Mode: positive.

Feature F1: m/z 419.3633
91.054:41[C7H7+] 105.070:999[C8H9+] 117.070:315[C9H9+] 122.096:54[C8H12N+] 131.085:474[C10H11+] 143.086:51[C11H11+] 145.102:72[C11H13+] 337.918:36 355.299:43[C25H39O+ (CH8N2O lost)] 357.760:34 384.326:969[C26H42NO+ (H2O + NH3 lost)] 385.328:57 397.825:38 401.354:231[C26H45N2O+ (H2O lost)]
Call: Likely formula C26H46N2O2 ([M+H]+, ion C26H47N2O2+). It comes off at 5.6 min.

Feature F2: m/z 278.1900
58.066:33[C3H8N+ dimethyliminium] 84.081:104[C5H10N+] 91.054:375[C7H7+ benzyl/tropylium] 105.070:307[C8H9+] 117.070:298[C9H9+] 129.070:33[C10H9+] 155.086:87[C12H11+] 179.085:32[C14H11+ (C6H13N lost)] 191.085:161[C15H11+ (C5H13N lost)] 205.101:69[C16H13+ (*C=C1c2ccccc2CCc2ccccc21)] 218.109:77[C17H14+•] 233.132:432[C18H17+ (C2H7N lost)] 234.135:40 278.190:999[C20H24N+ precursor]
Call: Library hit: Amitriptyline; C20H23N; [M+H]+; CN(C)CCC=C1c2ccccc2CCc2ccccc21. It comes off at 4.8 min.

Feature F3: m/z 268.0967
133.910:10 184.112:46[C13H14N+ (C3O3 lost)] 212.108:117[C14H14NO+ (C2O2 lost)] 240.100:13[C15H14NO2+ (CO lost)] 268.096:999[C16H14NO3+ precursor]
Call: Ion formula C16H14NO3+; adduct and structure open. It comes off at 4.8 min.
Possible structures (probability): Coumarin 343, O=C(O)c1cc2cc3c4c(c2oc1=O)CCCN4CCC3 as [M+H-H2O]+ 0.30; Cc1cc(=O)oc2c1c(=O)n1c3c(cccc23)CCC1 as [M+H]+ 0.04; none of these 0.66

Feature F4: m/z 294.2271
57.070:169[C4H9+] 59.050:999[C3H7O+] 84.960:140 87.044:84[C4H7O2+] 115.112:126[C7H15O+] 117.091:36 173.154:85[C10H21O2+]
Call: Likely formula C14H28O5 ([M+NH4]+, ion C14H32NO5+). It comes off at 5.7 min.

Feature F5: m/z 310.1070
83.085:31 97.101:37 123.085:27 200.899:30 238.086:228[C15H12NO2+ (C3H4O2 lost)] 249.027:32 282.075:350[C16H12NO4+ (C2H4 lost)] 310.107:999[C18H16NO4+ precursor]
Call: Ion formula C18H16NO4+; adduct and structure open. It comes off at 9.2 min.
Possible structures for C18H15NO4 [M+H]+ (probability): ethyl 4-(1,3-dioxo-4H-isoquinolin-2-yl)benzoate, CCOC(=O)c1ccc(N2C(=O)Cc3ccccc3C2=O)cc1 0.08; ethyl 2-(4-hydroxyphenyl)-4-oxoquinoline-1-carboxylate, CCOC(=O)n1c(-c2ccc(O)cc2)cc(=O)c2ccccc21 0.03; ethyl N-(2-oxo-3-phenylchromen-7-yl)carbamate, CCOC(=O)Nc1ccc2cc(-c3ccccc3)c(=O)oc2c1 0.03; none of these 0.86

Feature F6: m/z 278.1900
58.066:42[C3H8N+] 84.081:78[C5H10N+] 91.054:375[C7H7+] 105.070:352[C8H9+] 117.070:277[C9H9+] 155.085:46[C12H11+] 191.086:137[C15H11+ (C5H13N lost)] 204.044:45 205.101:81[C16H13+ (C4H11N lost)] 218.109:69[C17H14+•] 233.132:418[C18H17+ (C2H7N lost)] 234.136:28 237.012:27 278.190:999[C20H24N+ precursor]
Call: Ion formula C20H24N+; adduct and structure open. It comes off at 6.2 min.

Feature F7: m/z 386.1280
106.065:45[C7H8N+] 108.044:61[C6H6NO+] 156.011:90[C6H6NO2S+] 157.048:30 202.097:31[C11H12N3O+] 215.093:39[C11H11N4O+] 229.108:523[C12H13N4O+] 230.116:233[C12H14N4O+•] 231.124:296[C12H15N4O+] 245.104:27 293.070:42[C12H13N4O3S+ (C6H7N lost)] 311.081:32 320.150:57 386.128:999[C18H20N5O3S+ precursor]
Call: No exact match. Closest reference: Sulfapyrazole, Cc1cc(NS(=O)(=O)c2ccc(N)cc2)n(-c2ccccc2)n1 ([M+H]+ 329.1067), shifted by +57.0215 (+C2H3NO). 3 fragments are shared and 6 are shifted. So [M+H]+ of C18H19N5O3S. The link is tentative. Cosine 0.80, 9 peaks. It comes off at 5.2 min.

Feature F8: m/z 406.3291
89.060:37 102.968:24 360.324:980[C22H43NNaO+ (CH2O2 lost)] 361.327:122 391.223:34 406.329:999[C23H45NNaO3+ precursor]
Call: Ion formula C23H45NNaO3+; adduct and structure open. This ion alone may not settle the call. It comes off at 8.3 min.

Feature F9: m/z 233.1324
91.054:440[C7H7+] 105.070:237[C8H9+] 117.070:150[C9H9+] 129.070:20[C10H9+] 141.070:17 155.086:89[C12H11+ (C6H6 lost)] 178.078:29 191.085:136[C15H11+ (C3H6 lost)] 192.092:22 203.085:27[C16H11+ (C2H6 lost)] 204.094:58[C16H12+•] 205.101:113[C16H13+ (C2H4 lost)] 218.109:139[C17H14+•] 233.133:999[C18H17+ precursor]
Call: Ion formula C18H17+; adduct and structure open. It comes off at 4.3 min.

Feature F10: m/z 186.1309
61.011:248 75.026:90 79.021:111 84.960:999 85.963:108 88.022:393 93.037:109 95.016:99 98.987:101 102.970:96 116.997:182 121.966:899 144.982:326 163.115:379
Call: No confident match or formula. It comes off at 4.0 min.

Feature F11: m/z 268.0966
184.112:43[C13H14N+ (C3O3 lost)] 212.107:116[C14H14NO+ (C2O2 lost)] 213.110:10 240.102:10[C15H14NO2+ (CO lost)] 268.097:999[C16H14NO3+ precursor]
Call: Ion formula C16H14NO3+; adduct and structure open. It comes off at 5.3 min.
Possible structures for C16H15NO4 [M+H-H2O]+ (probability): Coumarin 343, O=C(O)c1cc2cc3c4c(c2oc1=O)CCCN4CCC3 0.30; none of these 0.70

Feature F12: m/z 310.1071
63.066:25 71.086:28 74.016:22 117.960:53 210.054:33[C13H8NO2+] 234.160:35 238.087:242[C15H12NO2+ (C3H4O2 lost)] 250.836:29 282.076:332[C16H12NO4+ (C2H4 lost)] 310.106:999[C18H16NO4+ precursor]
Call: Tentative composition C18H16NO4+. It comes off at 10.8 min.

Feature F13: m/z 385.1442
51.969:26 109.894:34 124.087:47[C6H10N3+] 198.103:999 199.106:43 200.118:740[C12H14N3+] 204.044:397 214.098:591[C12H12N3O+] 262.067:118 319.166:43[C18H19N6+ (H2O2S lost)] 385.144:576[C18H21N6O2S+ precursor]
Call: Likely formula C18H20N6O2S ([M+H]+, ion C18H21N6O2S+). It comes off at 4.2 min.
Possible structures for C18H20N6O2S [M+H]+ (probability): Cc1cc(C)nc(Nc2ccc(S(=O)(=O)Nc3nc(C)cc(C)n3)cc2)n1 (in silico) 0.23; none of these 0.77

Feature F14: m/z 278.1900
58.066:41[C3H8N+] 80.948:42 84.081:98[C5H10N+] 91.054:392[C7H7+] 105.070:319[C8H9+] 117.070:302[C9H9+] 129.070:40[C10H9+] 155.086:97[C12H11+] 191.085:197[C15H11+ (C5H13N lost)] 204.043:48 232.878:49 233.133:434[C18H17+ (C2H7N lost)] 234.136:42 278.190:999[C20H24N+ precursor]
Call: Ion formula C20H24N+; adduct and structure open. It comes off at 6.7 min.

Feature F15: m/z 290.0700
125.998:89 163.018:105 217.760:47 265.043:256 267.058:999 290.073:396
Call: Unknown. It comes off at 8.2 min.

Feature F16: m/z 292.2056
84.960:247 91.054:334[C7H7+] 98.097:78[C6H12N+] 105.070:302[C8H9+] 117.070:174[C9H9+] 138.852:45 191.086:78[C15H11+] 205.101:45[C16H13+ (C5H13N lost)] 233.133:334[C18H17+ (C3H9N lost)] 267.043:55 269.057:56 292.206:999[C21H26N+ precursor]
Call: Likely formula C21H25N ([M+H]+, ion C21H26N+). It comes off at 4.6 min.
Possible structures (probability): CC(C)NCCC=C1c2ccccc2CCc2ccccc21 as [M+H]+ 0.34; CCN(C)CCC=C1c2ccccc2CCc2ccccc21 as [M+H]+ 0.33; C[N+](C)(C)CCC=C1c2ccccc2CCc2ccccc21 as [M]+ 0.07; none of these 0.26

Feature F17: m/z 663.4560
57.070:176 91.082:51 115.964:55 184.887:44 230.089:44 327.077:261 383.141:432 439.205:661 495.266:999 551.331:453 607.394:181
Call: Unknown. It comes off at 9.8 min.

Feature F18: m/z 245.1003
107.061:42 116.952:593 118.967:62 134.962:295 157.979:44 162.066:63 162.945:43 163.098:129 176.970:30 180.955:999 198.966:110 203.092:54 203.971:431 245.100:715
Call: No confident match or formula. It comes off at 11.7 min.

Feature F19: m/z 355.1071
156.011:45[C6H6NO2S+] 168.078:44[C7H10N3O2+] 186.066:44[C10H8N3O+] 200.082:108[C11H10N3O+] 229.072:49[C11H9N4O2+] 242.094:48[C13H12N3O2+] 243.087:210[C12H11N4O2+] 244.096:198[C12H12N4O2+•] 257.103:184[C13H13N4O2+ (CH6O3S lost)] 259.119:932[C13H15N4O2+ (CH4O3S lost)] 260.122:61 305.070:999[C13H13N4O3S+ (CH6O2 lost)] 306.073:72 323.080:84[C13H15N4O4S+ (CH4O lost)]
Call: Likely formula C14H18N4O5S ([M+H]+, ion C14H19N4O5S+). It comes off at 4.1 min.

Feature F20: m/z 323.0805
161.070:41[C9H9N2O+] 167.027:72[C7H7N2OS+] 168.077:62[C7H10N3O2+] 186.066:58[C10H8N3O+] 200.082:242[C11H10N3O+] 229.071:52[C11H9N4O2+ (C2H6O2S lost)] 243.087:370[C12H11N4O2+ (CH4O2S lost)] 244.095:255[C12H12N4O2+•] 257.103:229[C13H13N4O2+ (H2O2S lost)] 259.118:927[C13H15N4O2+ (O2S lost)] 277.850:60 305.069:999[C13H13N4O3S+ (H2O lost)] 305.101:59 306.074:65
Call: Likely formula C13H14N4O4S ([M+H]+, ion C13H15N4O4S+). It comes off at 4.1 min.

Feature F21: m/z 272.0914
160.112:30 172.076:33[C11H10NO+] 172.112:132[C12H14N+ (C3O4 lost)] 176.107:80 188.107:161[C12H14NO+ (C3O3 lost)] 200.107:564[C13H14NO+ (C2O3 lost)] 202.086:90[C12H12NO2+ (C3H2O2 lost)] 204.102:75 208.955:54 216.102:66[C13H14NO2+ (C2O2 lost)] 228.102:471[C14H14NO2+ (CO2 lost)] 229.105:55 244.097:176[C14H14NO3+ (CO lost)] 272.091:999[C15H14NO4+ precursor]
Call: Ion formula C15H14NO4+; adduct and structure open. It comes off at 4.2 min.

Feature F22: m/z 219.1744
57.070:253[C4H9+] 105.070:6 119.085:6 123.080:7 135.081:14[C9H11O+ (C6H12 lost)] 135.117:6 137.923:14 155.934:25 155.974:12 161.132:13[C12H17+ (C3H6O lost)] 163.112:82[C11H15O+ (C4H8 lost)] 177.128:7 203.144:43[C14H19O+ (CH4 lost)] 219.175:999[C15H23O+ precursor]
Call: Likely formula C15H22O ([M+H]+, ion C15H23O+). It comes off at 6.6 min.
Possible structures (probability): 3,5-Di-tert-butylbenzaldehyde, CC(C)(C)c1cc(C=O)cc(C(C)(C)C)c1 as [M+H]+ 0.35; 3,5-Di-tert-butyl-4-hydroxybenzyl alcohol, CC(C)(C)c1cc(CO)cc(C(C)(C)C)c1O as [M+H-H2O]+ 0.08; none of these 0.57

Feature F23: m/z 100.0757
56.050:19 57.045:16 58.066:760[C3H8N+ (C2H2O lost)] 59.061:125 60.045:418[C2H6NO+ (C3H4 lost)] 72.081:38[C4H10N+ (CO lost)] 82.065:270[C5H8N+ (H2O lost)] 100.076:999[C5H10NO+ precursor]
Call: Ion formula C5H10NO+; adduct and structure open. It comes off at 11.7 min.

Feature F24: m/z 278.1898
58.066:37[C3H8N+ dimethyliminium] 84.081:110[C5H10N+] 91.054:431[C7H7+ benzyl/tropylium] 105.070:358[C8H9+] 117.070:329[C9H9+] 129.070:37[C10H9+] 155.086:103[C12H11+] 178.078:38 191.085:178[C15H11+ (C5H13N lost)] 205.101:71[C16H13+ (*C=C1c2ccccc2CCc2ccccc21)] 218.109:83[C17H14+•] 233.133:462[C18H17+ (C2H7N lost)] 234.136:45 278.190:999[C20H24N+ precursor]
Call: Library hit: Amitriptyline; C20H23N; [M+H]+; CN(C)CCC=C1c2ccccc2CCc2ccccc21. It comes off at 4.3 min.

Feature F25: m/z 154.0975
72.937:345 83.061:285[C4H7N2+ (C3H5NO lost)] 89.002:406 90.001:307 111.067:259 112.018:291 112.051:917[C4H6N3O+ (C3H6 lost)] 112.076:409[C6H10NO+ (CH2N2 lost)] 113.071:596[C5H9N2O+ (C2H3N lost)] 113.964:580 114.030:243 114.091:265[C6H12NO+ (CN2 lost)] 126.066:944[C5H8N3O+ (C2H4 lost)] 154.098:999[C7H12N3O+ precursor]
Call: Ion formula C7H12N3O+; adduct and structure open. It comes off at 11.7 min.

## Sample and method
Source: Mus musculus
Instrument: Q Exactive
Preparation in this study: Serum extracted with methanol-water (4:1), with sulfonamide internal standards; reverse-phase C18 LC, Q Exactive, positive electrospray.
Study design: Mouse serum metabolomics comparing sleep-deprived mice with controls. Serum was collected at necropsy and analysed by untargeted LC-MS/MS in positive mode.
Sample: material: serum; strain: C57BL/6N; extract: methanol-water (4:1); method: C18 reverse phase, positive mode, Q Exactive
Data set: ONR Primary - plasma
Repository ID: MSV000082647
